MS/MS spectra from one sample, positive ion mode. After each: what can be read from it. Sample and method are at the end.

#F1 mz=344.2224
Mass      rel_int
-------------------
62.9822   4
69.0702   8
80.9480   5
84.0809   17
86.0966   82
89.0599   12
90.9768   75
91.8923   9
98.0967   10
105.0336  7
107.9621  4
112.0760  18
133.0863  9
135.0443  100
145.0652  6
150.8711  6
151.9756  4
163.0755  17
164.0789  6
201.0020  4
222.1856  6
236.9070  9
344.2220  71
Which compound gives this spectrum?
Ion C21H30NO3+, likely [M+H]+ of C21H29NO3; structure open. (p = 0.97). Observed at 386 s.
Ranked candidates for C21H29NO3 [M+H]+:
- Piperolein B, O=C(CCCCCCC=Cc1ccc2c(c1)OCO2)N1CCCCC1: 30%
- CC(CCCCC=Cc1ccc2c(c1)OCO2)C(=O)N1CCCCC1 (in silico): 3%
- something else: 67%

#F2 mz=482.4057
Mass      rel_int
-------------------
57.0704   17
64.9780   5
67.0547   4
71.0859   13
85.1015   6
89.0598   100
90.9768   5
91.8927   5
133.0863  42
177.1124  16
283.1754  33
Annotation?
Assigned ions: 283.1754 C12H27O7+, 57.0704 C4H9+. Ion C25H56NO7+, likely [M+NH4]+ of C25H52O7; structure open. (p = 0.95). Observed at 392 s.
Ranked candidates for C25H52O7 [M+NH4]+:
- CCCCCCCCCCCCCOCCOCCOCCOCCOCCOCCO: 30%
- CC(C)CCCCCCCCCCOCCOCCOCCOCCOCCOCCO: 11%
- something else: 59%

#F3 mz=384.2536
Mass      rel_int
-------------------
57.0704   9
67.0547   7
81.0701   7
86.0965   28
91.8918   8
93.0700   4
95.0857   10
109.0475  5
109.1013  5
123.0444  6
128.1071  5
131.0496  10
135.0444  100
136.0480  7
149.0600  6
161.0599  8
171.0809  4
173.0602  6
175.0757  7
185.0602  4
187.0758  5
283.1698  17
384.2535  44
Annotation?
Fragment formulas: 283.1698 C19H23O2+, 135.0444 C8H7O2+, 131.0496 C9H7O+, 86.0965 C5H12N+. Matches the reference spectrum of guineensine. Formula C24H33NO3, ion [M+H]+, structure C(C=CC=CC(=O)NCC(C)C)CCCCCC=Cc1ccc2c(c1)OCO2. Chain, branch and double-bond positions are not determined. Observed at 393 s.

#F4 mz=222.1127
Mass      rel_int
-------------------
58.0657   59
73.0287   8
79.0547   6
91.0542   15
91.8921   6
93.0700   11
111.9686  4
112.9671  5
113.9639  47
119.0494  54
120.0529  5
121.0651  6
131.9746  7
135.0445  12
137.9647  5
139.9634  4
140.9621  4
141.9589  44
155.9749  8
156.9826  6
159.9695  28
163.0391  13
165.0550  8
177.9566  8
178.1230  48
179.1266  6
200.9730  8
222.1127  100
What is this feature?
Ion formula C12H16NO3+; adduct and structure open. (p = 1.00). Observed at 408 s.

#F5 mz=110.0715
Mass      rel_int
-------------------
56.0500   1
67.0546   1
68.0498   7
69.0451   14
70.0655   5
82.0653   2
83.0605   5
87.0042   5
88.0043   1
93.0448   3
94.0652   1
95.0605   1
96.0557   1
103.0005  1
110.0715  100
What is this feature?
Ion formula C5H8N3+; adduct and structure open. (p = 1.00). Observed at 412 s.

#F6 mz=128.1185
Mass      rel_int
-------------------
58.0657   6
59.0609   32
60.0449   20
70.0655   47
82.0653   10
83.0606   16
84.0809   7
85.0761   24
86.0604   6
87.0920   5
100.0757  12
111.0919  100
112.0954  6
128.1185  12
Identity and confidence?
Ion formula C6H14N3+; adduct and structure open. (p = 1.00). Observed at 413 s.
Ranked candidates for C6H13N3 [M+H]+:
- 2-(2-methyl-4,5-dihydroimidazol-1-yl)ethanamine, CC1=NCCN1CCN: 10%
- something else: 90%

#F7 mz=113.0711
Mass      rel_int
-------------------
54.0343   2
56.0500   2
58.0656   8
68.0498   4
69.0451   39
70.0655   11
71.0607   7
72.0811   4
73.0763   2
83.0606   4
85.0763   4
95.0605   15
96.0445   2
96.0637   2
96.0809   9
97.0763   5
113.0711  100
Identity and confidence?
Ion C5H9N2O+, likely [M+H]+ of C5H8N2O; structure open. (p = 0.84). Observed at 413 s.
Ranked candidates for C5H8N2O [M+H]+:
- OCCn1ccnc1: 25%
- something else: 75%

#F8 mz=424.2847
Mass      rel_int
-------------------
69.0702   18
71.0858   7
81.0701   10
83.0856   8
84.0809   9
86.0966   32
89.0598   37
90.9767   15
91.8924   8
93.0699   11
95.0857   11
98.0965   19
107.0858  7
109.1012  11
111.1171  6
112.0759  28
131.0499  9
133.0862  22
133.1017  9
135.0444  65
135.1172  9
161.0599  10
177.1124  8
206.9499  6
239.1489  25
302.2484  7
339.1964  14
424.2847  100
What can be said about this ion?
Ion C27H38NO3+, likely [M+H]+ of C27H37NO3; structure open. (p = 0.92). Observed at 414 s.
Ranked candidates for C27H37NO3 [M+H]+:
- O=C(C=CC=CCCCCCCCCC=Cc1ccc2c(c1)OCO2)N1CCCCC1 (in silico): 21%
- something else: 79%

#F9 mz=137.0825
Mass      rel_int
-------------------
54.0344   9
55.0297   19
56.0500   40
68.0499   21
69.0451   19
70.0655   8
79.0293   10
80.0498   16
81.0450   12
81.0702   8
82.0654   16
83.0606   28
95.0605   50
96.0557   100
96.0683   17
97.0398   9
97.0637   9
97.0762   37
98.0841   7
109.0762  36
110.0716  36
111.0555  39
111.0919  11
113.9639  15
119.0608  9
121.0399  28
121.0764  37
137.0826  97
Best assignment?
Ion formula C6H9N4+; adduct and structure open. (p = 0.96). Observed at 419 s.

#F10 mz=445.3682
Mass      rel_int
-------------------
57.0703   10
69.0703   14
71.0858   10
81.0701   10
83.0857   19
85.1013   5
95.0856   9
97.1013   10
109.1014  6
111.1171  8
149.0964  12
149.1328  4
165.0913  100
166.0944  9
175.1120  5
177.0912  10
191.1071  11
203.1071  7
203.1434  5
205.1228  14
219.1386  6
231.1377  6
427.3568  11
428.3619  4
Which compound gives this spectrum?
Ion C29H49O3+, likely [M+H]+ of C29H48O3; structure open. Class: Prenol lipids. (p = 0.85). Observed at 423 s.
Ranked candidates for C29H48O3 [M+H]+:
- Cc1c(C)c2c(c(C)c1O)CC(=O)C(C)(CCCC(C)CCCC(C)CCCC(C)C)O2: 17%
- Cc1c(C)c2c(c(C)c1O)CCC(C)(CCCC(C)CCCC(C)CCCC1(C)CO1)O2 (in silico): 6%
- something else: 77%

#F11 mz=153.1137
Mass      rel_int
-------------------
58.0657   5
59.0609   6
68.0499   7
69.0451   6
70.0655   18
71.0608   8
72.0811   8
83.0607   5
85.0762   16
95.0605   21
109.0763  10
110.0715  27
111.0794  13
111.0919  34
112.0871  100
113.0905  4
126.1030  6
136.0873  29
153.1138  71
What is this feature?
Ion formula C7H13N4+; adduct and structure open. (p = 1.00). Observed at 425 s.

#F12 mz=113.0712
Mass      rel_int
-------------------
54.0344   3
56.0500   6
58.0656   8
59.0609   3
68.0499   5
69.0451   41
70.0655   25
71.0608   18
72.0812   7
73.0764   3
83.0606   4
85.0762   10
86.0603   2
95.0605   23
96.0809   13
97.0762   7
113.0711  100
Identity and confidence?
Ion C5H9N2O+, likely [M+H]+ of C5H8N2O; structure open. (p = 0.83). Observed at 425 s.
Ranked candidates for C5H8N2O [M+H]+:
- OCCn1ccnc1: 25%
- something else: 75%

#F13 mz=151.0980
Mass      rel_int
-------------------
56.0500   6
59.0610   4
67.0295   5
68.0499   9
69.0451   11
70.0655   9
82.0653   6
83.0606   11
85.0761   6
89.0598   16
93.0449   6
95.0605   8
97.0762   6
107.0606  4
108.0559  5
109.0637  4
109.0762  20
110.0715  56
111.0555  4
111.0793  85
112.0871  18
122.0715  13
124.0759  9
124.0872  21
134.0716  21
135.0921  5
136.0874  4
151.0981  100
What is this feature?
Ion formula C7H11N4+; adduct and structure open. (p = 0.99). Observed at 425 s.

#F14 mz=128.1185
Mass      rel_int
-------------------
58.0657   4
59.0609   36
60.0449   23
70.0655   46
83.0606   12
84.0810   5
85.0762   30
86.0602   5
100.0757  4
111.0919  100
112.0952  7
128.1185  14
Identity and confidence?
Main product ions: 111.0919 C6H11N2+, 70.0655 C4H8N+. Ion formula C6H14N3+; adduct and structure open. (p = 1.00). Observed at 425 s.
Ranked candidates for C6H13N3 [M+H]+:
- 2-(2-methyl-4,5-dihydroimidazol-1-yl)ethanamine, CC1=NCCN1CCN: 10%
- something else: 90%

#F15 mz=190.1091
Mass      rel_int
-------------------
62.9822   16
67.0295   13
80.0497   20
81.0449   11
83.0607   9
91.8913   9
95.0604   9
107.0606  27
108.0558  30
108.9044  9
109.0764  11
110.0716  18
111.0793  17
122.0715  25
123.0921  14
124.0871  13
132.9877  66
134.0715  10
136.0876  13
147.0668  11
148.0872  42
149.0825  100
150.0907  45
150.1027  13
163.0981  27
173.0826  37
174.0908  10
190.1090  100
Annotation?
Fragments: 149.0825 C7H9N4+, 148.0872 C8H10N3+. Ion formula C9H12N5+; adduct and structure open. (p = 0.99). Observed at 426 s.

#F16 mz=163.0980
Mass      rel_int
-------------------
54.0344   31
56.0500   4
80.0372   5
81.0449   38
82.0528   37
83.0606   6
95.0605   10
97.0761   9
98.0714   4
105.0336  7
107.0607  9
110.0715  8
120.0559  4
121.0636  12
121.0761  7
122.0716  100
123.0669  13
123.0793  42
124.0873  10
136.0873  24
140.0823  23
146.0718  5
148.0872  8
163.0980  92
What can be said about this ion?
Peaks explained: 136.0873 C7H10N3+, 123.0669 C5H7N4+, 122.0716 C6H8N3+, 95.0605 C5H7N2+, 81.0449 C4H5N2+, 54.0344 C3H4N+. Ion formula C8H11N4+; adduct and structure open. (p = 1.00). Observed at 427 s.

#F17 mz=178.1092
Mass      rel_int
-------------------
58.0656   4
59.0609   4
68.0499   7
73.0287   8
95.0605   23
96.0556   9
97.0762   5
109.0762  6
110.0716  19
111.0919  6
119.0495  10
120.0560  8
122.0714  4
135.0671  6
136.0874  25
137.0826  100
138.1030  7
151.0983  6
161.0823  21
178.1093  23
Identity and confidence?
Ion formula C8H12N5+; adduct and structure open. (p = 1.00). Observed at 427 s.

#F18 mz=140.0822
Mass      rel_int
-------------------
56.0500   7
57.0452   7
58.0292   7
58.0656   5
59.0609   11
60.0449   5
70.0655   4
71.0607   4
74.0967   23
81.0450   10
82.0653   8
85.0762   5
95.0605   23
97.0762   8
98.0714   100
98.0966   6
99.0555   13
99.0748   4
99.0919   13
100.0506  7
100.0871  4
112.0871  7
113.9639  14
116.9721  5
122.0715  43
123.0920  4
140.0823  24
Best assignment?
Ion C6H10N3O+, likely [M+H]+ of C6H9N3O; structure open. (p = 0.91). Observed at 428 s.

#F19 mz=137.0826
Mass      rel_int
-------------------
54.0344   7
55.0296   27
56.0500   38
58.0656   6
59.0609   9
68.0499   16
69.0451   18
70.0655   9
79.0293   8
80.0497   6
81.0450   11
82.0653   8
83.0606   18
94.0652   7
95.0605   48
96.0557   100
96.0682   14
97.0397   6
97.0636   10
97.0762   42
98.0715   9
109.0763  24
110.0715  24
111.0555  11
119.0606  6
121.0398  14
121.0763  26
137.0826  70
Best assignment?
Assigned ions: 96.0557 C4H6N3+, 95.0605 C5H7N2+. Ion formula C6H9N4+; adduct and structure open. (p = 0.96). Observed at 430 s.

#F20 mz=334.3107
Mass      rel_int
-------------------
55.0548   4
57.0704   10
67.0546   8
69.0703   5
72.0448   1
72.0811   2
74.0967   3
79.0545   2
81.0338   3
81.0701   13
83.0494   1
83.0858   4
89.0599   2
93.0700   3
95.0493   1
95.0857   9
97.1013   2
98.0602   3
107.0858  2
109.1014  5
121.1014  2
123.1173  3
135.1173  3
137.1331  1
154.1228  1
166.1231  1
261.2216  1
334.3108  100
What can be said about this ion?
Ion formula C22H40NO+; adduct and structure open. (p = 1.00). Observed at 434 s.

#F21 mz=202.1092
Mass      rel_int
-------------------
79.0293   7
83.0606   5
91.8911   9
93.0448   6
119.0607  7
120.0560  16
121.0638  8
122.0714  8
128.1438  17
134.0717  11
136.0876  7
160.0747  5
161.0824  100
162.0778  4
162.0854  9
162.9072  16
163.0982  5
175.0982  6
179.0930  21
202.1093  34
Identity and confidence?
Ion formula C10H12N5+; adduct and structure open. (p = 0.98). Observed at 434 s.

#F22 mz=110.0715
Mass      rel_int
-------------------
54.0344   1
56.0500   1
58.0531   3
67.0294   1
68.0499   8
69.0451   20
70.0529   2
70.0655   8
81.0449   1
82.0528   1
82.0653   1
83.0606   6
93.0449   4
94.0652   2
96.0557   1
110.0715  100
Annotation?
Ion formula C5H8N3+; adduct and structure open. (p = 1.00). Observed at 434 s.

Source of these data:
Species: Homo sapiens
MS platform: Q Exactive
Study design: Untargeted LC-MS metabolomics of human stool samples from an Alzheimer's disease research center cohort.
Material: stool
Data set: U19 Stanford ADRC Samples
Tags: metabolomics, stool samples
